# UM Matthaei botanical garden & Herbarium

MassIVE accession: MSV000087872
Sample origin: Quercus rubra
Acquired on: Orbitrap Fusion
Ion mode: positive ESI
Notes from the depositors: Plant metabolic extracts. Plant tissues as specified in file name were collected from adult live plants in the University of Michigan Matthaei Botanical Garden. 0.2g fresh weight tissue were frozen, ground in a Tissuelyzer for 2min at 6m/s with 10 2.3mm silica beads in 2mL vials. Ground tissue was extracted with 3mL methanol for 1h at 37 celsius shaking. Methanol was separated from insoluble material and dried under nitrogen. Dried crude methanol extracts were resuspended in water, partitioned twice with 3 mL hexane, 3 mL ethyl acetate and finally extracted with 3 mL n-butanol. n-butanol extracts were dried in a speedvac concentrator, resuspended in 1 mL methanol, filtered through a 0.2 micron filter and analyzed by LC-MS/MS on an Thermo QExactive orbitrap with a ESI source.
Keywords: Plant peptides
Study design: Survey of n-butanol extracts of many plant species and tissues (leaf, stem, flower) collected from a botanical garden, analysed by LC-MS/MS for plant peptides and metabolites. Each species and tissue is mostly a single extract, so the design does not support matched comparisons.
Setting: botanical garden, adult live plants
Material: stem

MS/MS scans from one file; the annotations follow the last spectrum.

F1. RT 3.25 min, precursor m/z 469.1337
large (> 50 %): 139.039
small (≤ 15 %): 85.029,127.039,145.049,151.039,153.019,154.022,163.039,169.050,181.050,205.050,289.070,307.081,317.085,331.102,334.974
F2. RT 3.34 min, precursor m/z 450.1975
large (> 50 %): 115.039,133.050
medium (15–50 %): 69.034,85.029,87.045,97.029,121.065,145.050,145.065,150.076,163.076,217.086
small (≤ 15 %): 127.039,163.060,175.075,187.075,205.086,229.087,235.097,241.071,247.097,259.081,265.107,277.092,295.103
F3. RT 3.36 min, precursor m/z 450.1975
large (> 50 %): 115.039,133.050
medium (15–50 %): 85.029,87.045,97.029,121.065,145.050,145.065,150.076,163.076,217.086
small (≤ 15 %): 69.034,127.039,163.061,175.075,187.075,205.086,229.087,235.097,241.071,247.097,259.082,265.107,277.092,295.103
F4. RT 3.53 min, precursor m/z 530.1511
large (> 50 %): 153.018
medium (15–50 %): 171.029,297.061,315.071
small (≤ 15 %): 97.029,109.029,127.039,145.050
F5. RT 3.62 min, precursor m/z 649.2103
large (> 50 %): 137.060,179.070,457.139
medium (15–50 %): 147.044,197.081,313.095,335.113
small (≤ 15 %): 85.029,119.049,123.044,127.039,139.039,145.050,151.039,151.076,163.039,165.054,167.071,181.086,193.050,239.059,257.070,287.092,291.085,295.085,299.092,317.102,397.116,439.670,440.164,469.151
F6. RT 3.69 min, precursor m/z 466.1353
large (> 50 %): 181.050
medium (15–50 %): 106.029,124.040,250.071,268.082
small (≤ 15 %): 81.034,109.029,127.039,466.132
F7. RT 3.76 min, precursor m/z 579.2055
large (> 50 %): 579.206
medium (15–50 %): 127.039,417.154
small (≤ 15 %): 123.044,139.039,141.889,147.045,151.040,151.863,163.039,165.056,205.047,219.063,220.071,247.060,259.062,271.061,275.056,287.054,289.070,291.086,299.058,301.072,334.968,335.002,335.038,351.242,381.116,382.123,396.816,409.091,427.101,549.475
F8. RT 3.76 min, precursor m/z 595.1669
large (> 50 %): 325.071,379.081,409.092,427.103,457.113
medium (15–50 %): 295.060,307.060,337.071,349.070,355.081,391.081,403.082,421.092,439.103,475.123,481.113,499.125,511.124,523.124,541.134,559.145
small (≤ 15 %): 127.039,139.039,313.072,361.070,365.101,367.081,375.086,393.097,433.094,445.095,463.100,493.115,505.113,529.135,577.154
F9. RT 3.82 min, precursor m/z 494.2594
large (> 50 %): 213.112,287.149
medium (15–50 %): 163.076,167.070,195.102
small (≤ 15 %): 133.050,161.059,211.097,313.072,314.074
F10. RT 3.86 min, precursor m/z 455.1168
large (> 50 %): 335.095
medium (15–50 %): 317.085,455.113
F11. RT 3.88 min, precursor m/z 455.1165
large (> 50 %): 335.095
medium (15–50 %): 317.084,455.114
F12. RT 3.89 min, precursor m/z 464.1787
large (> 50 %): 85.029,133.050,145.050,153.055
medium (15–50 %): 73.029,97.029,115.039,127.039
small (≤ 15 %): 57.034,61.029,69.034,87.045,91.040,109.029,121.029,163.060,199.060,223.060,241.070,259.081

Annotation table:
F1 (469.1337): Ion C21H25O12+, likely [M+H]+ of C21H24O12; structure open.
Peaks: 331.102 C14H19O9+ (C7H6O3 lost) | 307.081 C15H15O7+ (C6H10O5 lost) | 289.070 C15H13O6+ (C6H12O6 lost) | 181.050 C9H9O4+ | 169.050 C8H9O4+ | 163.039 C9H7O3+ | 153.019 C7H5O4+ | 151.039 C8H7O3+ | 139.039 C7H7O3+ | 127.039 C6H7O3+ | 85.029 C4H5O2+
F2 (450.1975): osmanthuside H, OCC1(O)COC(OCC2OC(OCCc3ccc(O)cc3)C(O)C(O)C2O)C1O or a close isomer (C19H28O11, [M+NH4]+). Class: Phenols.
Peaks: 259.081 C11H15O7+ (C8H17NO4 lost) | 247.097 C14H15O4+ | 235.097 C13H15O4+ | 229.087 C14H13O3+ | 217.086 C13H13O3+ | 205.086 C12H13O3+ | 187.075 C12H11O2+ | 175.075 C11H11O2+ | 163.076 C10H11O2+ | 163.060 C6H11O5+ | 150.076 C5H12NO4+ | 145.065 C10H9O+ | 145.050 C6H9O4+ | 133.050 C5H9O4+ | 127.039 C6H7O3+ | 121.065 C8H9O+ | 115.039 C5H7O3+ | 97.029 C5H5O2+ | 87.045 C4H7O2+ | 85.029 C4H5O2+ | 69.034 C4H5O+
F3 (450.1975): C19H28O11, seen as [M+NH4]+. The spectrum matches osmanthuside H, OCC1(O)COC(OCC2OC(OCCc3ccc(O)cc3)C(O)C(O)C2O)C1O (MSI level 2). The isomer Darendoside A (OCC1OC(OCCc2ccc(O)cc2)C(OC2OCC(O)(CO)C2O)C(O)C1O) fits about as well.
Peaks: 295.103 C11H19O9+ (C8H13NO2 lost) | 277.092 C11H17O8+ (C8H15NO3 lost) | 259.082 C11H15O7+ (C8H17NO4 lost) | 247.097 C14H15O4+ | 241.071 C11H13O6+ | 235.097 C13H15O4+ | 229.087 C14H13O3+ | 217.086 C13H13O3+ | 205.086 C12H13O3+ | 187.075 C12H11O2+ | 175.075 C11H11O2+ | 163.076 C10H11O2+ | 163.061 C6H11O5+ | 150.076 C5H12NO4+ | 145.065 C10H9O+ | 145.050 C6H9O4+ | 133.050 C5H9O4+ | 127.039 C6H7O3+ | 121.065 C8H9O+ | 115.039 C5H7O3+ | 97.029 C5H5O2+ | 87.045 C4H7O2+ | 85.029 C4H5O2+ | 69.034 C4H5O+
F4 (530.1511): Ion C22H28NO14+, likely [M+NH4]+ of C22H24O14; structure open.
Peaks: 315.071 C13H15O9+ | 297.061 C13H13O8+ | 171.029 C7H7O5+ | 153.018 C7H5O4+ | 145.050 C6H9O4+ | 127.039 C6H7O3+ | 97.029 C5H5O2+
F5 (649.2103): Ion C31H37O15+, likely [M+H]+ of C31H36O15; structure open. Confidence 0.93.
Peaks: 335.113 C17H19O7+ | 317.102 C17H17O6+ | 299.092 C17H15O5+ | 197.081 C10H13O4+ | 193.050 C10H9O4+ | 181.086 C10H13O3+ | 179.070 C10H11O3+ | 167.071 C9H11O3+ | 165.054 C9H9O3+ | 163.039 C9H7O3+ | 151.076 C9H11O2+ | 147.044 C9H7O2+ | 139.039 C7H7O3+ | 137.060 C8H9O2+ | 127.039 C6H7O3+ | 123.044 C7H7O2+ | 119.049 C8H7O+ | 85.029 C4H5O2+
F6 (466.1353): Ion C21H24NO11+, likely [M+H]+ of C21H23NO11; structure open. Confidence 1.00.
Peaks: 466.132 C21H24NO11+ precursor | 268.082 C12H14NO6+ (C9H10O5 lost) | 250.071 C12H12NO5+ | 181.050 C9H9O4+ | 127.039 C6H7O3+ | 124.040 C6H6NO2+ | 109.029 C6H5O2+ | 106.029 C6H4NO+
F7 (579.2055): Ion C26H36NaO13+, likely [M+Na]+ of C26H36O13; structure open.
Peaks: 579.206 C26H36NaO13+ precursor | 417.154 C20H26NaO8+ (C6H10O5 lost) | 382.123 C16H23NaO9+• | 381.116 C16H22NaO9+ (C10H14O4 lost) | 335.038 C13H12NaO9+ | 335.002 C12H8NaO10+ | 301.072 C16H13O6+ | 299.058 C7H16NaO11+ | 291.086 C15H15O6+ | 289.070 C15H13O6+ | 275.056 C14H11O6+ | 271.061 C15H11O5+ | 247.060 C13H11O5+ | 220.071 C10H13NaO4+• | 219.063 C10H12NaO4+ | 205.047 C9H10NaO4+ | 165.056 C9H9O3+ | 163.039 C9H7O3+ | 151.040 C8H7O3+ | 147.045 C9H7O2+ | 139.039 C7H7O3+ | 127.039 C6H7O3+ | 123.044 C7H7O2+
F8 (595.1669): [M+H]+, C27H30O15, O1C(CO)C(O)C(O)C(O)C1c1c(O)c(C2OC(CO)C(O)C(O)C2O)c(O)c2c(=O)cc(-c3ccc(O)cc3)oc12, Vicenin 2 [level 2].
Peaks: 559.145 C27H27O13+ (2 H2O lost) | 541.134 C27H25O12+ (3 H2O lost) | 523.124 C27H23O11+ (H8O4 lost) | 511.124 C26H23O11+ (CH8O4 lost) | 505.113 C27H21O10+ (H10O5 lost) | 499.125 C25H23O11+ (C2H8O4 lost) | 493.115 C26H21O10+ (CH10O5 lost) | 481.113 C25H21O10+ (C2H10O5 lost) | 457.113 C23H21O10+ (C4H10O5 lost) | 433.094 C24H17O8+ (C3H14O7 lost) | 427.103 C22H19O9+ (C5H12O6 lost) | 367.081 C20H15O7+ | 365.101 C21H17O6+ | 355.081 C19H15O7+ | 337.071 C19H13O6+ | 325.071 C18H13O6+ | 313.072 C17H13O6+ | 307.060 C18H11O5+ | 295.060 C17H11O5+
F9 (494.2594): Ion C22H40NO11+, likely [M+NH4]+ of C22H36O11; structure open. Confidence 0.75.
Peaks: 287.149 C14H23O6+ | 213.112 C11H17O4+ | 211.097 C11H15O4+ | 195.102 C11H15O3+ | 167.070 C9H11O3+ | 163.076 C10H11O2+ | 161.059 C10H9O2+
F10 (455.1168): Ion C18H24NaO12+, likely [M+Na]+ of C18H24O12; structure open.
Peaks: 455.113 C18H24NaO12+ precursor | 335.095 C11H20NaO10+ (C7H4O2 lost) | 317.085 C11H18NaO9+ (C7H6O3 lost)
Structure candidates for C18H24O12 [M+Na]+, most likely first: 0.14 O=C(OC1OC(COC2OCC(O)C(O)C2O)C(O)C(O)C1O)c1ccccc1O (in silico) | 0.06 O=C(O)c1ccccc1OC1OC(COC2OCC(O)C(O)C2O)C(O)C(O)C1O (in silico) | 0.80 something else
F11 (455.1165): Ion C18H24NaO12+, likely [M+Na]+ of C18H24O12; structure open. Class: Organooxygen compounds.
Peaks: 455.114 C18H24NaO12+ precursor | 335.095 C11H20NaO10+ (C7H4O2 lost) | 317.084 C11H18NaO9+ (C7H6O3 lost)
Structure candidates for C18H24O12 [M+Na]+, most likely first: 0.14 O=C(OC1OC(COC2OCC(O)C(O)C2O)C(O)C(O)C1O)c1ccccc1O (in silico) | 0.06 O=C(O)c1ccccc1OC1OC(COC2OCC(O)C(O)C2O)C(O)C(O)C1O (in silico) | 0.80 something else
F12 (464.1787): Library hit: Gaultherin; C19H26O12; [M+NH4]+; COC(=O)c1ccccc1OC1OC(COC2OCC(O)C(O)C2O)C(O)C(O)C1O. Regioisomers cannot be ruled out by MS2.
Peaks: 259.081 C11H15O7+ | 241.070 C11H13O6+ | 223.060 C11H11O5+ | 199.060 C9H11O5+ | 163.060 C6H11O5+ | 153.055 C8H9O3+ | 145.050 C6H9O4+ | 133.050 C5H9O4+ | 127.039 C6H7O3+ | 121.029 C7H5O2+ | 115.039 C5H7O3+ | 109.029 C6H5O2+ | 97.029 C5H5O2+ | 91.040 C3H7O3+ | 87.045 C4H7O2+ | 85.029 C4H5O2+ | 73.029 C3H5O2+ | 69.034 C4H5O+ | 61.029 C2H5O2+ | 57.034 C3H5O+
